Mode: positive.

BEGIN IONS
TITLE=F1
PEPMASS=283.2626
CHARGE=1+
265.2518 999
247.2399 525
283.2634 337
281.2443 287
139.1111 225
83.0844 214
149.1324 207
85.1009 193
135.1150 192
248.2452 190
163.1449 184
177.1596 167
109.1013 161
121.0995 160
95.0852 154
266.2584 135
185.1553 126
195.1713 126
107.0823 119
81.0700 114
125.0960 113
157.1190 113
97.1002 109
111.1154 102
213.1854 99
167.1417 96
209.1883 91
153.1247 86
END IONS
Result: Lipid FA 18:1 (C18H34O2, [M+H]+); chains and positions are not fixed. Estimated probability 0.91. It comes off at 8.1 min.
Peaks:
m/z 283.2634 C18H35O2+ (precursor)
m/z 265.2518 C18H33O+ (H2O lost)
m/z 247.2399 C18H31+ (2 H2O lost)
m/z 209.1883 C14H25O+ (C4H10O lost)
m/z 167.1417 C11H19O+ (C7H16O lost)
m/z 149.1324 C11H17+ (C7H18O2 lost)
m/z 139.1111 C9H15O+ (C9H20O lost)
m/z 135.1150 C10H15+ (C8H20O2 lost)
m/z 125.0960 C8H13O+ (C10H22O lost)
m/z 121.0995 C9H13+ (C9H22O2 lost)
m/z 111.1154 C8H15+ (C10H20O2 lost)
m/z 109.1013 C8H13+ (C10H22O2 lost)
m/z 97.1002 C7H13+ (C11H22O2 lost)
m/z 95.0852 C7H11+ (C11H24O2 lost)
m/z 85.1009 C6H13+ (C12H22O2 lost)
m/z 83.0844 C6H11+
m/z 81.0700 C6H9+

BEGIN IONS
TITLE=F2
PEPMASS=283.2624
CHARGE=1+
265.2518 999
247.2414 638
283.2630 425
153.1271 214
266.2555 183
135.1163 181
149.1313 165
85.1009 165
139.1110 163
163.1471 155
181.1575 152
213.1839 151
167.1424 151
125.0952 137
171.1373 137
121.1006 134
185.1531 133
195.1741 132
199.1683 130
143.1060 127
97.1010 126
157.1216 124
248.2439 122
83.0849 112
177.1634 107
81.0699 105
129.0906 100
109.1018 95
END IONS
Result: Composition C18H35O2+; not identified further. Estimated probability 1.00. It comes off at 8.2 min.
Peaks:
m/z 283.2630 C18H35O2+ (precursor)
m/z 265.2518 C18H33O+ (H2O lost)
m/z 247.2414 C18H31+ (2 H2O lost)
m/z 213.1839 C13H25O2+ (C5H10 lost)
m/z 199.1683 C12H23O2+ (C6H12 lost)
m/z 195.1741 C13H23O+ (C5H12O lost)
m/z 185.1531 C11H21O2+ (C7H14 lost)
m/z 181.1575 C12H21O+ (C6H14O lost)
m/z 171.1373 C10H19O2+ (C8H16 lost)
m/z 167.1424 C11H19O+ (C7H16O lost)
m/z 157.1216 C9H17O2+ (C9H18 lost)
m/z 153.1271 C10H17O+ (C8H18O lost)
m/z 149.1313 C11H17+ (C7H18O2 lost)
m/z 143.1060 C8H15O2+ (C10H20 lost)
m/z 139.1110 C9H15O+ (C9H20O lost)
m/z 135.1163 C10H15+ (C8H20O2 lost)
m/z 129.0906 C7H13O2+ (C11H22 lost)
m/z 125.0952 C8H13O+ (C10H22O lost)
m/z 121.1006 C9H13+ (C9H22O2 lost)
m/z 97.1010 C7H13+ (C11H22O2 lost)
m/z 85.1009 C6H13+ (C12H22O2 lost)
m/z 83.0849 C6H11+
m/z 81.0699 C6H9+

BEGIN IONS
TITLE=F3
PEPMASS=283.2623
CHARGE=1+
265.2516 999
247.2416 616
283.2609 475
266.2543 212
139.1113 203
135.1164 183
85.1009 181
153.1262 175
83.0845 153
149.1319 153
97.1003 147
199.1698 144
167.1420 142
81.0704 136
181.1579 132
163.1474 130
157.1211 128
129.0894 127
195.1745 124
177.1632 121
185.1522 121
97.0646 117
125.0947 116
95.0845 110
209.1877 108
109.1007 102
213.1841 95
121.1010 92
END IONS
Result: Composition C18H35O2+; not identified further. Estimated probability 1.00. It comes off at 8.2 min.
Peaks:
m/z 283.2609 C18H35O2+ (precursor)
m/z 265.2516 C18H33O+ (H2O lost)
m/z 247.2416 C18H31+ (2 H2O lost)
m/z 213.1841 C13H25O2+ (C5H10 lost)
m/z 209.1877 C14H25O+ (C4H10O lost)
m/z 195.1745 C13H23O+ (C5H12O lost)
m/z 185.1522 C11H21O2+ (C7H14 lost)
m/z 181.1579 C12H21O+ (C6H14O lost)
m/z 167.1420 C11H19O+ (C7H16O lost)
m/z 157.1211 C9H17O2+ (C9H18 lost)
m/z 153.1262 C10H17O+ (C8H18O lost)
m/z 149.1319 C11H17+ (C7H18O2 lost)
m/z 139.1113 C9H15O+ (C9H20O lost)
m/z 135.1164 C10H15+ (C8H20O2 lost)
m/z 129.0894 C7H13O2+ (C11H22 lost)
m/z 125.0947 C8H13O+ (C10H22O lost)
m/z 121.1010 C9H13+ (C9H22O2 lost)
m/z 109.1007 C8H13+ (C10H22O2 lost)
m/z 97.1003 C7H13+ (C11H22O2 lost)
m/z 97.0646 C6H9O+ (C12H26O lost)
m/z 95.0845 C7H11+ (C11H24O2 lost)
m/z 85.1009 C6H13+ (C12H22O2 lost)
m/z 83.0845 C6H11+
m/z 81.0704 C6H9+

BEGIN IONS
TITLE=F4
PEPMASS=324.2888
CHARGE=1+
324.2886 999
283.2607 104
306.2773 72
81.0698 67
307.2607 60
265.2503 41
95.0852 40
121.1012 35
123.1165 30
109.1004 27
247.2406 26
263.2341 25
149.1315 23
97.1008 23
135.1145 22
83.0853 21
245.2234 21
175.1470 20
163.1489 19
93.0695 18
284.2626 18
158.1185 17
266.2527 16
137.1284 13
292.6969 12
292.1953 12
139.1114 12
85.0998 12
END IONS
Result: Composition C20H38NO2+; not identified further. Estimated probability 1.00. It comes off at 8.2 min.
Peaks:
m/z 324.2886 C20H38NO2+ (precursor)
m/z 307.2607 C20H35O2+ (NH3 lost)
m/z 306.2773 C20H36NO+ (H2O lost)
m/z 283.2607 C18H35O2+ (C2H3N lost)
m/z 265.2503 C18H33O+ (C2H5NO lost)
m/z 263.2341 C18H31O+ (C2H7NO lost)
m/z 247.2406 C18H31+ (C2H7NO2 lost)
m/z 245.2234 C18H29+ (C2H9NO2 lost)
m/z 175.1470 C13H19+ (C7H19NO2 lost)
m/z 149.1315 C11H17+ (C9H21NO2 lost)
m/z 139.1114 C9H15O+ (C11H23NO lost)
m/z 123.1165 C9H15+
m/z 121.1012 C9H13+
m/z 109.1004 C8H13+
m/z 97.1008 C7H13+
m/z 95.0852 C7H11+
m/z 93.0695 C7H9+
m/z 85.0998 C6H13+
m/z 83.0853 C6H11+
m/z 81.0698 C6H9+

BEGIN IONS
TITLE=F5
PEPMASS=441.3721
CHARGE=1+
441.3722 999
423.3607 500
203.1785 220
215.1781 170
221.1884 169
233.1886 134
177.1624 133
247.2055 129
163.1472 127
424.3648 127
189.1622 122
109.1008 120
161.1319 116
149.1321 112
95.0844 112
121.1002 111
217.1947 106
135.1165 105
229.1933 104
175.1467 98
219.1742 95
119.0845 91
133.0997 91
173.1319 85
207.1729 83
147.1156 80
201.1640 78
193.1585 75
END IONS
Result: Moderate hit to Soyaspongenol C, C1(C)(CO)C(O)CCC2(C)C1CCC1(C)C2CC=C2C3CC(C)(C)C=CC3(C)CCC21C; C30H48O2 as [M+H]+. The formula is firmer than the structure. It comes off at 8.2 min.
Peaks:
m/z 441.3722 C30H49O2+ (precursor)
m/z 423.3607 C30H47O+ (H2O lost)
m/z 247.2055 C17H27O+ (C13H22O lost)
m/z 233.1886 C16H25O+
m/z 229.1933 C17H25+
m/z 221.1884 C15H25O+
m/z 219.1742 C15H23O+
m/z 217.1947 C16H25+
m/z 215.1781 C16H23+
m/z 203.1785 C15H23+
m/z 201.1640 C15H21+
m/z 189.1622 C14H21+
m/z 177.1624 C13H21+
m/z 175.1467 C13H19+
m/z 173.1319 C13H17+
m/z 163.1472 C12H19+
m/z 161.1319 C12H17+
m/z 149.1321 C11H17+
m/z 147.1156 C11H15+
m/z 135.1165 C10H15+
m/z 133.0997 C10H13+
m/z 121.1002 C9H13+
m/z 119.0845 C9H11+
m/z 109.1008 C8H13+
m/z 95.0844 C7H11+

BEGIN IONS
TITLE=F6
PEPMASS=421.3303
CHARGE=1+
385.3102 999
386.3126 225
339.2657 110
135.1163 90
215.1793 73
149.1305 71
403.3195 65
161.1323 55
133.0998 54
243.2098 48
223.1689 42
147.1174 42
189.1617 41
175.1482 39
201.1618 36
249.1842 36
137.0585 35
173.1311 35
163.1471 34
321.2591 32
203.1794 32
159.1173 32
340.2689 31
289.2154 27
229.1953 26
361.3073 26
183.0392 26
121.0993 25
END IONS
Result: Likely formula C26H44O4 ([M+H]+, ion C26H45O4+). Class: Steroids and steroid derivatives. Estimated probability 0.93. It comes off at 8.3 min.
Peaks:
m/z 403.3195 C26H43O3+ (H2O lost)
m/z 385.3102 C26H41O2+ (2 H2O lost)
m/z 339.2657 C24H35O+ (C2H10O3 lost)
m/z 243.2098 C18H27+ (C8H18O4 lost)
m/z 223.1689 C14H23O2+ (C12H22O2 lost)
m/z 215.1793 C16H23+
m/z 189.1617 C14H21+
m/z 161.1323 C12H17+
m/z 135.1163 C10H15+
m/z 133.0998 C10H13+

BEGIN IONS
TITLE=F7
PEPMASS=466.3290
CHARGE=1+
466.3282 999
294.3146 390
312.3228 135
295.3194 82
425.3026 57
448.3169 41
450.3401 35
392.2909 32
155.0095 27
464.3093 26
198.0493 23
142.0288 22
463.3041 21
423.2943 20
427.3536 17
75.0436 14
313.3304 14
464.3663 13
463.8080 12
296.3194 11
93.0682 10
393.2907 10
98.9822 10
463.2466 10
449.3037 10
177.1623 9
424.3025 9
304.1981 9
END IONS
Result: Likely formula C23H48NO6P ([M+H]+, ion C23H49NO6P+). Estimated probability 0.93. It comes off at 8.4 min.
Candidates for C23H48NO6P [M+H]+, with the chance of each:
9% CCCCCCCCC=CCCCCCCCCNCCOP(=O)(O)OCC(O)CO (in silico)
91% something else
Peaks:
m/z 466.3282 C23H49NO6P+ (precursor)
m/z 448.3169 C23H47NO5P+ (H2O lost)
m/z 425.3026 C21H46O6P+ (C2H3N lost)
m/z 392.2909 C20H43NO4P+ (C3H6O2 lost)
m/z 312.3228 C20H42NO+ (C3H7O5P lost)
m/z 294.3146 C20H40N+ (C3H9O6P lost)
m/z 155.0095 C3H8O5P+

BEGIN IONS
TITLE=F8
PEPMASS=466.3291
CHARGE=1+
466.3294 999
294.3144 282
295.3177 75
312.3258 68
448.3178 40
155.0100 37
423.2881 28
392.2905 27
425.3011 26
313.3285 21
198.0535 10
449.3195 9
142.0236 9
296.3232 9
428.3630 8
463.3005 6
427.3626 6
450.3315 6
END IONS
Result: Likely formula C23H48NO6P ([M+H]+, ion C23H49NO6P+). Class: Glycerophospholipids. Estimated probability 0.97. It comes off at 8.4 min.
Candidates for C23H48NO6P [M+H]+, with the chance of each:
9% CCCCCCCCC=CCCCCCCCCNCCOP(=O)(O)OCC(O)CO (in silico)
91% something else
Peaks:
m/z 466.3294 C23H49NO6P+ (precursor)
m/z 448.3178 C23H47NO5P+ (H2O lost)
m/z 425.3011 C21H46O6P+ (C2H3N lost)
m/z 392.2905 C20H43NO4P+ (C3H6O2 lost)
m/z 312.3258 C20H42NO+ (C3H7O5P lost)
m/z 294.3144 C20H40N+ (C3H9O6P lost)
m/z 155.0100 C3H8O5P+

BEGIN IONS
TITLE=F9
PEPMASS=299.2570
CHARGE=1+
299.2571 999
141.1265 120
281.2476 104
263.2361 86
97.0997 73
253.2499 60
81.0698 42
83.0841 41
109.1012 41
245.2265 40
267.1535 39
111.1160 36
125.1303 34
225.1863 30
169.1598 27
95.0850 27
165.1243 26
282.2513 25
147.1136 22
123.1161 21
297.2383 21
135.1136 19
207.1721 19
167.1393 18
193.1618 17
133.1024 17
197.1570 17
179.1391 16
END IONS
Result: Composition C18H35O3+; not identified further. Estimated probability 1.00. It comes off at 8.5 min.
Peaks:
m/z 299.2571 C18H35O3+ (precursor)
m/z 281.2476 C18H33O2+ (H2O lost)
m/z 263.2361 C18H31O+ (2 H2O lost)
m/z 253.2499 C17H33O+ (CH2O2 lost)
m/z 245.2265 C18H29+ (3 H2O lost)
m/z 141.1265 C9H17O+ (C9H18O2 lost)
m/z 123.1161 C9H15+ (C9H20O3 lost)
m/z 111.1160 C8H15+ (C10H20O3 lost)
m/z 109.1012 C8H13+ (C10H22O3 lost)
m/z 97.0997 C7H13+
m/z 95.0850 C7H11+
m/z 83.0841 C6H11+
m/z 81.0698 C6H9+

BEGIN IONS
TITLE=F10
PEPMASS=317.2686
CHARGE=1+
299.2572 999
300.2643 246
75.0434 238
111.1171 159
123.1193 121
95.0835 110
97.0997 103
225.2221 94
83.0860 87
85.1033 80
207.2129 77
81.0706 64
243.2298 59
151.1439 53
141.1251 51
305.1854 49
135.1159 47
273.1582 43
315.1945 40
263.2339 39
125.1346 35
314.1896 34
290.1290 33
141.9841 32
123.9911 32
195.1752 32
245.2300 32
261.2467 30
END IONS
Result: C18H36O4, [M+H]+: MG 15:0 or an isomer (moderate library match). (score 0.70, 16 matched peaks). It comes off at 8.5 min.
Peaks:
m/z 299.2572 C18H35O3+ (H2O lost)
m/z 243.2298 C15H31O2+ (C3H6O2 lost)
m/z 111.1171 C8H15+
m/z 97.0997 C7H13+
m/z 83.0860 C6H11+
m/z 75.0434 C3H7O2+

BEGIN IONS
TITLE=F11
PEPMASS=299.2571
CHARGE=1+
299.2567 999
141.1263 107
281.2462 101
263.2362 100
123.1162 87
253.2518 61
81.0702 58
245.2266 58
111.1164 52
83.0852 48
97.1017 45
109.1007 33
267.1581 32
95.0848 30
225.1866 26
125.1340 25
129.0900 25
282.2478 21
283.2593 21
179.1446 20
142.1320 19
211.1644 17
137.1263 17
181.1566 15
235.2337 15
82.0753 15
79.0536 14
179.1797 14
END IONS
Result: Composition C18H35O3+; not identified further. Estimated probability 1.00. It comes off at 8.5 min.
Peaks:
m/z 299.2567 C18H35O3+ (precursor)
m/z 281.2462 C18H33O2+ (H2O lost)
m/z 263.2362 C18H31O+ (2 H2O lost)
m/z 253.2518 C17H33O+ (CH2O2 lost)
m/z 245.2266 C18H29+ (3 H2O lost)
m/z 181.1566 C12H21O+ (C6H14O2 lost)
m/z 141.1263 C9H17O+ (C9H18O2 lost)
m/z 129.0900 C7H13O2+ (C11H22O lost)
m/z 123.1162 C9H15+ (C9H20O3 lost)
m/z 111.1164 C8H15+ (C10H20O3 lost)
m/z 109.1007 C8H13+ (C10H22O3 lost)
m/z 97.1017 C7H13+
m/z 95.0848 C7H11+
m/z 83.0852 C6H11+
m/z 81.0702 C6H9+
m/z 79.0536 C6H7+

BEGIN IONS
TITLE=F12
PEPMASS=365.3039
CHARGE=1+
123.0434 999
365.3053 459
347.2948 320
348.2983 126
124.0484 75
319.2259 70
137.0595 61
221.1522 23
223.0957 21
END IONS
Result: Likely formula C23H40O3 ([M+H]+, ion C23H41O3+). Estimated probability 0.97. It comes off at 8.5 min.
Candidates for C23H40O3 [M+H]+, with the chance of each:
4% 5-[(2R)-2-hydroxyheptadecyl]benzene-1,3-diol, CCCCCCCCCCCCCCCC(O)Cc1cc(O)cc(O)c1
3% Hansfordiol A, CC(O)CCCCCCCCCCCCCCCc1cc(O)cc(O)c1
3% Hansfordiol C, CCC(O)CCCCCCCCCCCCCCc1cc(O)cc(O)c1
90% something else
Peaks:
m/z 365.3053 C23H41O3+ (precursor)
m/z 347.2948 C23H39O2+ (H2O lost)
m/z 137.0595 C8H9O2+
m/z 123.0434 C7H7O2+

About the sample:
Sample origin: Mus musculus
MS platform: Bruker impact HD (Q-TOF)
Preparation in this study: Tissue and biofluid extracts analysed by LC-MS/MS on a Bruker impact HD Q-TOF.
Material: feces
Time: embryonic day 17.5
Treatment: poly(I:C) (maternal immune stimulation)
Data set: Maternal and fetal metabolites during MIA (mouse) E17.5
Tags: Microbiome, pregnancy, fetomaternal
